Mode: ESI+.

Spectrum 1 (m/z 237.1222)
120.081 100 C8H10N+
103.054 18 C8H7+
107.049 17 C7H7O+
123.080 13 C8H11O+
121.084 10
175.117 7
110.072 6
130.087 5 C6H12NO2+
108.053 4
72.081 4
117.065 4
128.059 4
94.073 3
237.121 3 C12H17N2O3+ precursor
Assignment: Likely formula C12H16N2O3 ([M+H]+, ion C12H17N2O3+). Confidence 0.71. Eluted at 1.0 min.
Possible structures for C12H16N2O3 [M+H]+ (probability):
- Ala-phe, CC(N)C(=O)NC(Cc1ccccc1)C(=O)O: 0.06
- beta-Ala-Phe, NCCC(=O)NC(Cc1ccccc1)C(=O)O: 0.05
- none of these: 0.89

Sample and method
Sample origin: Mus musculus
Mass spectrometer: maXis
Preparation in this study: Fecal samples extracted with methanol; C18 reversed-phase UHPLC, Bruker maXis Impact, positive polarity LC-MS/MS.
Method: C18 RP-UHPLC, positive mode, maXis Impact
Material: feces
Extract: methanol
Dataset: SEED Mouse Fecal
Keywords: mouse, fecal, SEED
Accession: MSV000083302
